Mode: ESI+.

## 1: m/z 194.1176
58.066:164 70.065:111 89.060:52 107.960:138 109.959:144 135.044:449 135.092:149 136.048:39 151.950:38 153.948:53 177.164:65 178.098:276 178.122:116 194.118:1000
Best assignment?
Ion C11H16NO2+, likely [M+H]+ of C11H15NO2; structure open. (p = 0.91). Retention time: 1.1 min.

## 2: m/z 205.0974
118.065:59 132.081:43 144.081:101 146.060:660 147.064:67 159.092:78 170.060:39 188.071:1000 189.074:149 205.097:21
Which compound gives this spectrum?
C11H12N2O2, seen as [M+H]+. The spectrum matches Tryptophan, C(N)(Cc1c[nH]c2ccccc12)C(=O)O (MSI level 2). Alternative with the same formula: O=C(O)CNCc1c[nH]c2ccccc12. Retention time: 0.9 min.

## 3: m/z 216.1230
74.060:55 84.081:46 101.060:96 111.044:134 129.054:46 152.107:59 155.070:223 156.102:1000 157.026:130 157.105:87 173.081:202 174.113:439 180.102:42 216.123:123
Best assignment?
Ion C10H18NO4+, likely [M+H]+ of C10H17NO4; structure open. (p = 0.87). Retention time: 1.0 min.

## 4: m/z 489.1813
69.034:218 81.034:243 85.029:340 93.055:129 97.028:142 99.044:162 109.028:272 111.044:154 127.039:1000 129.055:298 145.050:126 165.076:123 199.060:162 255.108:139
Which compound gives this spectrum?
Ion C18H33O15+, likely [M+H]+ of C18H32O15; structure open. (p = 0.95). Retention time: 0.4 min.

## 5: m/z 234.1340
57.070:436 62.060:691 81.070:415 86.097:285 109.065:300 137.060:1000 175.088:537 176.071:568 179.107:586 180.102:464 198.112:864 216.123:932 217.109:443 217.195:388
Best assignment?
Ion C10H20NO5+, likely [M+H]+ of C10H19NO5; structure open. (p = 0.94). Retention time: 0.9 min.

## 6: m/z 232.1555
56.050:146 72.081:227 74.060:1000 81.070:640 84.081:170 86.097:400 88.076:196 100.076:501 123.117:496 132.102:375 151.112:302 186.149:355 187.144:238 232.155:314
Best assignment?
Ion formula C11H22NO4+; adduct and structure open. (p = 1.00). Retention time: 1.3 min.

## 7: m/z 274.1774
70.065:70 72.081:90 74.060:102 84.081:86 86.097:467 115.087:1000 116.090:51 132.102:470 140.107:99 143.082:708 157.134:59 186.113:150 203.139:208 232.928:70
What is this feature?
Ion C12H24N3O4+, likely [M+H]+ of C12H23N3O4; structure open. (p = 0.96). Retention time: 1.0 min.
Structure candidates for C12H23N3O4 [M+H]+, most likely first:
Ala-Ala-Leu, CC(C)CC(NC(=O)C(C)NC(=O)C(C)N)C(=O)O (0.19)
Ala-Ala-Ile, CCC(C)C(NC(=O)C(C)NC(=O)C(C)N)C(=O)O (0.14)
not listed (0.67)

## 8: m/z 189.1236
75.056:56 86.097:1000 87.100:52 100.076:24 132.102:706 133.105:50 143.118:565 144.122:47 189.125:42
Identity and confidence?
Ion C8H17N2O3+, likely [M+H]+ of C8H16N2O3; structure open. (p = 0.97). Retention time: 0.6 min.
Structure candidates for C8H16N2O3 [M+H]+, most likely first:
Gly-Ile, CCC(C)C(NC(=O)CN)C(=O)O (0.15)
Gly-Leu, CC(C)CC(NC(=O)CN)C(=O)O (0.12)
not listed (0.73)

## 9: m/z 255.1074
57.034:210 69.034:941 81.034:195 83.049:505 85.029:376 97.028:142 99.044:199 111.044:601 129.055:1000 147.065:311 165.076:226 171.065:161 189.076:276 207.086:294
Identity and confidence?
Ion C9H19O8+, likely [M+H]+ of C9H18O8; structure open. (p = 0.96). Retention time: 0.4 min.
Structure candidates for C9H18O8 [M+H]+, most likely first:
O=C(CCO)OCC(O)C(O)C(O)C(O)CO (in silico) (0.10)
CC(O)C(=O)OCC(O)C(O)C(O)C(O)CO (0.07)
CC(OCC(O)C(O)C(O)C(O)CO)C(=O)O (0.04)
OCC(O)C(O)C1OC(CO)C(O)C(O)C1O (0.03)
not listed (0.76)

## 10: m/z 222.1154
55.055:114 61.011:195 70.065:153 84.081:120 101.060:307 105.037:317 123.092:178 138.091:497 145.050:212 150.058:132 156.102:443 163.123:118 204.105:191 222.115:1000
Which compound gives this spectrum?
Ion C9H20NO3S+, likely [M+H]+ of C9H19NO3S; structure open. (p = 0.94). Retention time: 0.4 min.

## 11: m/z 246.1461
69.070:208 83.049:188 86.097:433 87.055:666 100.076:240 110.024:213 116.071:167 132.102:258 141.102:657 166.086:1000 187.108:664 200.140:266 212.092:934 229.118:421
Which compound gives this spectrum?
Ion formula C10H20N3O4+; adduct and structure open. Likely class: Carboxylic acids and derivatives. (p = 1.00). Retention time: 0.6 min.

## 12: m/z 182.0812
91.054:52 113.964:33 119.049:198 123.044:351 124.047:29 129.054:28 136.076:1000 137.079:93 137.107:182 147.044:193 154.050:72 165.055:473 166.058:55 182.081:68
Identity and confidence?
Level 2: Tyrosine | C9H11NO3 | [M+H]+ | NC(Cc1ccc(O)cc1)C(=O)O No standard was run, so an isomer is possible. Retention time: 0.4 min.

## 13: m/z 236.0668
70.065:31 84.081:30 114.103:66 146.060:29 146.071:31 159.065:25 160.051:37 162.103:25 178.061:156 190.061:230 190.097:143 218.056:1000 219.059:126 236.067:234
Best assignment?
Ion C10H10N3O4+, likely [M+H]+ of C10H9N3O4; structure open. (p = 0.93). Retention time: 0.5 min.

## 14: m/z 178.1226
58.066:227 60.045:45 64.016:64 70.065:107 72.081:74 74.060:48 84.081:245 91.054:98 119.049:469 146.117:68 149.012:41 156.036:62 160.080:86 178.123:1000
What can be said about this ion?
Ion C11H16NO+, likely [M+H]+ of C11H15NO; structure open. (p = 0.96). Retention time: 0.3 min.

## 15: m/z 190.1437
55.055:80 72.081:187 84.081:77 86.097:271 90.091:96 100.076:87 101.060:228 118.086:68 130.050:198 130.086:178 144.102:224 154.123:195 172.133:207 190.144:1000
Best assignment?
Ion C9H20NO3+, likely [M+H]+ of C9H19NO3; structure open. (p = 0.97). Retention time: 0.4 min.
Structure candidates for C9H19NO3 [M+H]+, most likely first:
CC(O)C(C)NCCCCC(=O)O (in silico) (0.08)
5-(4-hydroxybutylamino)pentanoic acid, O=C(O)CCCCNCCCCO (0.07)
not listed (0.85)

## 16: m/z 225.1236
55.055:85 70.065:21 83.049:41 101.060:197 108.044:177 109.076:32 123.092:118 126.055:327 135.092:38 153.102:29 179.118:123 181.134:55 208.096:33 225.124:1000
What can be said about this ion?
Ion C11H17N2O3+, likely [M+H]+ of C11H16N2O3; structure open. (p = 0.75). Retention time: 0.4 min.

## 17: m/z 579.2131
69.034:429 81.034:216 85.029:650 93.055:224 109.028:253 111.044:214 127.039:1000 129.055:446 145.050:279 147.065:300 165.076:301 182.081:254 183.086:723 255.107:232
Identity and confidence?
Ion C21H39O18+, likely [M+H]+ of C21H38O18; structure open. (p = 0.94). Retention time: 0.4 min.

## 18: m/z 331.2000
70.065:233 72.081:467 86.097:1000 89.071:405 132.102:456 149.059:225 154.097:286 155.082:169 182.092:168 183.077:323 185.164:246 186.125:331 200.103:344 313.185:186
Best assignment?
Ion C14H27N4O5+, likely [M+H]+ of C14H26N4O5; structure open. (p = 0.97). Retention time: 0.9 min.

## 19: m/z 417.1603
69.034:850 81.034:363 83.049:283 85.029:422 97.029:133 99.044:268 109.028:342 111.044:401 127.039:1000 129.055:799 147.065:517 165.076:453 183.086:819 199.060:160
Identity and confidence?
Ion C15H29O13+, likely [M+H]+ of C15H28O13; structure open. (p = 0.97). Retention time: 0.3 min.

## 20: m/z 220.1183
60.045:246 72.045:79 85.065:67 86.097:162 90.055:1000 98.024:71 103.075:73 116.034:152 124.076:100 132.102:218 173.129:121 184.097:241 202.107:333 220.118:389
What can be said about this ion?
C9H17NO5, [M+H]+: pantothenic acid or an isomer (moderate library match). CC(C)(CO)C(O)C(=O)NCCC(=O)O. Retention time: 0.6 min.

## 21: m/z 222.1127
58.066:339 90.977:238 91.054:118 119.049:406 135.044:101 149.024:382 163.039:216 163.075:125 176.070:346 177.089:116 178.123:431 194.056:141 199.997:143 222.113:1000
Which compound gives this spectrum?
Ion C12H16NO3+, likely [M+H]+ of C12H15NO3; structure open. (p = 0.91). Retention time: 1.3 min.

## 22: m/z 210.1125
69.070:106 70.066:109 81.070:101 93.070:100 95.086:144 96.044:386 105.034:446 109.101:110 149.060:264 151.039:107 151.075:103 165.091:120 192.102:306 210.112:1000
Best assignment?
Ion C11H16NO3+, likely [M+H]+ of C11H15NO3; structure open. (p = 0.84). Retention time: 1.3 min.

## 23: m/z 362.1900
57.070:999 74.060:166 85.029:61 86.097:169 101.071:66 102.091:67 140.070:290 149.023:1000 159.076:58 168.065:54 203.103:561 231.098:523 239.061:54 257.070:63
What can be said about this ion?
Ion C15H28N3O7+, likely [M+H]+ of C15H27N3O7; structure open. (p = 0.97). Retention time: 1.2 min.

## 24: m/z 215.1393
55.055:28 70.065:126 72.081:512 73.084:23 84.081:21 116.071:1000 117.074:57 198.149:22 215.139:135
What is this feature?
[M+H]+ of Valylproline (C10H18N2O3); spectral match. CC(C)C(N)C(=O)N1CCCC1C(=O)O. Retention time: 0.5 min.

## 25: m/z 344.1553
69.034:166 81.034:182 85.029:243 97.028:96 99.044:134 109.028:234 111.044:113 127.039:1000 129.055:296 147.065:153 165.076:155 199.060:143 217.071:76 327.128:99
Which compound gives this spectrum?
Ion C12H26NO10+, likely [M+NH4]+ of C12H22O10; structure open. (p = 0.98). Retention time: 0.4 min.

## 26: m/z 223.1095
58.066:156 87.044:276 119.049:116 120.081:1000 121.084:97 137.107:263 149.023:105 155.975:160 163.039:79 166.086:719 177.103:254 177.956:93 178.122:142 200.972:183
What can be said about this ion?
Formula C11H14N2O3, ion [M+H]+. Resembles Glycyl-L-phenylalanine (c1ccc(CC(NC(=O)CN)C(=O)O)cc1) but not peak for peak; possibly an isomer. Retention time: 1.0 min.

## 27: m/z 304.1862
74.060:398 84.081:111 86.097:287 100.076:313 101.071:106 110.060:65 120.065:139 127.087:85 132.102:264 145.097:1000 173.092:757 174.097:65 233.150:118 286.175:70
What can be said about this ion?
Ion C13H26N3O5+, likely [M+H]+ of C13H25N3O5; structure open. (p = 0.99). Retention time: 1.0 min.
Structure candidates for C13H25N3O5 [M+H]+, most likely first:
Ala-Thr-Leu, CC(C)CC(NC(=O)C(NC(=O)C(C)N)C(C)O)C(=O)O (0.11)
Thr-Ala-Leu, CC(C)CC(NC(=O)C(C)NC(=O)C(N)C(C)O)C(=O)O (0.06)
Ala-Thr-Ile, CCC(C)C(NC(=O)C(NC(=O)C(C)N)C(C)O)C(=O)O (0.04)
not listed (0.79)

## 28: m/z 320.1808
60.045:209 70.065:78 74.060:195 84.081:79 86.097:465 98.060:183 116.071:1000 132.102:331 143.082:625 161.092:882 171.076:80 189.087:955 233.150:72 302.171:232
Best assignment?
Ion C13H26N3O6+, likely [M+H]+ of C13H25N3O6; structure open. Likely class: Carboxylic acids and derivatives. (p = 0.97). Retention time: 0.8 min.
Structure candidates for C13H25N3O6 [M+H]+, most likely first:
Ser-Thr-Ile, CCC(C)C(NC(=O)C(NC(=O)C(N)CO)C(C)O)C(=O)O (0.10)
Ser-Thr-Leu, CC(C)CC(NC(=O)C(NC(=O)C(N)CO)C(C)O)C(=O)O (0.10)
not listed (0.80)

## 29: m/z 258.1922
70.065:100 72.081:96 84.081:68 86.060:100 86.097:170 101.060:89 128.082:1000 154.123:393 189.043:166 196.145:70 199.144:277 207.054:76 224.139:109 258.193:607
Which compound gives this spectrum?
Ion C11H24N5O2+, likely [M+H]+ of C11H23N5O2; structure open. (p = 0.92). Retention time: 0.8 min.
Structure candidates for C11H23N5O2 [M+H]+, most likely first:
CC(C)CC(NC(=O)CCCN=C(N)N)C(N)=O (in silico) (0.08)
CCC(C)C(NC(=O)CCCN=C(N)N)C(N)=O (in silico) (0.07)
not listed (0.85)

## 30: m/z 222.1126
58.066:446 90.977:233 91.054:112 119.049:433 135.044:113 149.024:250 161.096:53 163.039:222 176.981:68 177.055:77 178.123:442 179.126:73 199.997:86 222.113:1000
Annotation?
Ion formula C12H16NO3+; adduct and structure open. (p = 1.00). Retention time: 0.1 min.
Structure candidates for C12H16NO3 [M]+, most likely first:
C[N+](C)(C)CC(=O)c1ccc(C(=O)O)cc1 (in silico) (0.09)
C[N+](C)(C)C(C(=O)O)C(=O)c1ccccc1 (in silico) (0.07)
not listed (0.84)

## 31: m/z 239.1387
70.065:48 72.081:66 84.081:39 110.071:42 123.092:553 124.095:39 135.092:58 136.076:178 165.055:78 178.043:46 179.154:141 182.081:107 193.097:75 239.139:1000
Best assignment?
Ion formula C12H19N2O3+; adduct and structure open. (p = 0.94). Retention time: 0.5 min.

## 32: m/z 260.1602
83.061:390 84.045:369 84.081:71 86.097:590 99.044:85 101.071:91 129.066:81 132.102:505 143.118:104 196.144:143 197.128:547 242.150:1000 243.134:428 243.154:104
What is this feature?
Ion C11H22N3O4+, likely [M+H]+ of C11H21N3O4; structure open. Likely class: Carboxylic acids and derivatives. (p = 0.99). Retention time: 0.6 min.
Structure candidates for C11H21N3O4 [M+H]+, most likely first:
Gln-Ile, CCC(C)C(NC(=O)C(N)CCC(N)=O)C(=O)O (0.10)
Gln-Leu, CC(C)CC(NC(=O)C(N)CCC(N)=O)C(=O)O (0.06)
not listed (0.84)

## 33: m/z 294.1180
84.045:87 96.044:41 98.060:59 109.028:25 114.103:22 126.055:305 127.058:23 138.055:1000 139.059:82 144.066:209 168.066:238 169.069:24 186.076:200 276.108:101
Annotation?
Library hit: N-Acetylmuramic Acid; C11H19NO8; [M+H]+; CC(=O)NC1C(O)OC(CO)C(O)C1OC(C)C(=O)O. Retention time: 0.4 min.

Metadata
Organism: Rattus norvegicus
Instrument: Q Exactive
Preparation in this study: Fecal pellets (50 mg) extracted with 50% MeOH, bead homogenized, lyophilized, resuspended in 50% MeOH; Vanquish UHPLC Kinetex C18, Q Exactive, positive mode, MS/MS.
Material: feces
Title: ONR RatStudy
